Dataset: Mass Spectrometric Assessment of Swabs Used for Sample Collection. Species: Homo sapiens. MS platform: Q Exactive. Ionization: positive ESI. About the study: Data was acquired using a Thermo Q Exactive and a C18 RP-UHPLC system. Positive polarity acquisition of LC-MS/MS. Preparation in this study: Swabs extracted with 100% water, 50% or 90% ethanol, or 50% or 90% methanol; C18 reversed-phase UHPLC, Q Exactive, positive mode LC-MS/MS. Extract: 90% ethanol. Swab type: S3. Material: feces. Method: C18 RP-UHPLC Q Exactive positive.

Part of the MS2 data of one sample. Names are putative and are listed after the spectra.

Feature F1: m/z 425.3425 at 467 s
57.0704 64 C4H9+
69.0704 38 C5H9+
71.0859 62 C5H11+
81.0702 37 C6H9+
85.1015 39 C6H13+
95.0857 40 C7H11+
107.0856 33 C8H11+
145.1014 39 C11H13+
157.1018 33 C12H13+
159.1172 34 C12H15+
183.1175 35 C14H15+
185.1329 43 C14H17+
197.1328 35 C15H17+
199.1485 43 C15H19+
239.1798 48 C18H23+
285.1855 38 C19H25O2+
379.3374 48 C28H43+ (CH2O2 lost)
425.3432 100 C29H45O2+ (precursor)
Feature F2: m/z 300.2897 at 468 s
55.0548 32 C4H7+
57.0705 56 C4H9+
69.0703 100 C5H9+
71.0860 42 C5H11+
81.0702 27 C6H9+
83.0858 90 C6H11+
85.1014 23 C6H13+
95.0858 30 C7H11+
97.0651 16 C6H9O+
97.1014 82 C7H13+
100.0760 16 C5H10NO+
109.1012 19 C8H13+
111.0806 18 C7H11O+
111.1170 34 C8H15+
121.1014 23
135.1171 20 C10H15+
282.2788 19 C18H36NO+ (H2O lost)
300.2899 68 C18H38NO2+ (precursor)
Feature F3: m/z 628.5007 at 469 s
57.0705 27 C4H9+
59.0496 3
69.0703 5 C5H9+
71.0860 30 C5H11+
73.0652 8 C4H9O+
83.0859 6 C6H11+
85.1014 18 C6H13+
87.0442 7 C4H7O2+
89.0599 100 C4H9O2+
97.1014 5 C7H13+
103.0757 5
111.1174 3 C8H15+
117.0911 6 C6H13O2+
133.0862 48 C6H13O3+
177.1126 13 C8H17O4+
285.2782 3 C18H37O2+
447.3459 4
Feature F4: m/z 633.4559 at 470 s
57.0703 10 C4H9+
71.0858 8 C5H11+
81.0703 7 C6H9+
85.1016 7 C6H13+
87.0442 3 C4H7O2+
89.0598 37 C4H9O2+
95.0858 8 C7H11+
121.0647 11 C8H9O+
133.0862 20 C6H13O3+
135.0807 2 C9H11O+
147.0804 4 C10H11O+
149.0959 2 C10H13O+
165.0912 3 C10H13O2+
177.1125 7 C8H17O4+
307.2635 9 C20H35O2+
333.2788 6 C22H37O2+
335.2203 3
633.4574 100 C32H66NaO10+ (precursor)
Feature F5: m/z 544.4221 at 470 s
57.0704 46 C4H9+
71.0859 40 C5H11+
85.1015 23 C6H13+
87.0444 11 C4H7O2+
89.0599 100
95.0858 10 C7H11+
121.0650 55 C8H9O+
121.1014 14
133.0862 61
147.0807 12 C10H11O+
149.0965 14 C10H13O+
165.0914 39 C10H13O2+
167.1072 12 C10H15O2+
177.1126 15
209.1182 14 C12H17O3+
289.2526 5 C20H33O+
333.2794 22
359.2074 34 C18H31O7+
Feature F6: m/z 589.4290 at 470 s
57.0704 7 C4H9+
71.0859 7 C5H11+
81.0701 2 C6H9+
85.1013 4 C6H13+
87.0440 1 C4H7O2+
89.0599 23 C4H9O2+
93.0702 1 C7H9+
95.0857 1 C7H11+
109.1014 1 C8H13+
121.0652 8 C8H9O+
133.0863 11 C6H13O3+
147.0804 1 C10H11O+
165.0915 4 C10H13O2+
177.1130 2 C8H17O4+
283.2641 5 C18H35O2+
317.1728 7
333.2792 3
589.4301 100 C30H62NaO9+ (precursor)
Feature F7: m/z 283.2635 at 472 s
57.0705 57 C4H9+
69.0703 88 C5H9+
71.0859 36 C5H11+
81.0702 77 C6H9+
83.0858 100 C6H11+
93.0700 43 C7H9+
95.0857 73 C7H11+
97.0650 40 C6H9O+
97.1014 79 C7H13+
107.0857 55 C8H11+
109.1014 44 C8H13+
111.1169 38 C8H15+
121.1014 81
135.1171 90 C10H15+
149.1328 66 C11H17+
163.1484 36
219.2114 100 C16H27+ (C2H8O2 lost)
237.2218 66
Feature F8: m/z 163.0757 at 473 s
72.9375 6
90.9478 3
95.0493 2
105.0337 100 C7H5O+ (C3H6O lost)
106.0370 3
113.9639 18
131.9745 10
163.0757 22 C10H11O2+ (precursor)

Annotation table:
F1 (425.3425): The ion is C29H45O2+.
F2 (300.2897): The ion is C18H38NO2+. Confidence 1.00.
F3 (628.5007): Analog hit: Polidocanol | CCCCCCCCCCCCOCCOCCOCCOCCOCCOCCOCCOCCOCCO | [M+NH4]+ | delta +28.0313 | +C2H4. So [M+NH4]+ of C32H66O10. Most simply C2H4 more (chain two carbons longer, or two methyls), position undetermined. The link is tentative.
F4 (633.4559): C32H66NaO10+; most likely C32H66O10 as [M+Na]+. No structure assigned. This ion alone may not settle the call. Confidence 0.92.
F5 (544.4221): C30H58NO7+; most likely C30H54O7 as [M+NH4]+. No structure assigned.
F6 (589.4290): C30H62NaO9+; most likely C30H62O9 as [M+Na]+. No structure assigned. This ion alone may not settle the call. Confidence 0.92.
F7 (283.2635): [M+H]+ of C18H34O2. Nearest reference: FA 18:1; the fit is partial.
F8 (163.0757): The ion is C10H11O2+.
Structure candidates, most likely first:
- Benzoylacetone, CC(=O)CC(=O)c1ccccc1 as [M+H]+: 0.30
- Allyl benzoate, C=CCOC(=O)c1ccccc1 as [M+H]+: 0.06
- 2-hydroxypropyl benzoate, CC(O)COC(=O)c1ccccc1 as [M+H-H2O]+: 0.05
- 3-hydroxypropyl benzoate, O=C(OCCCO)c1ccccc1 as [M+H-H2O]+: 0.03
- none of these: 0.56
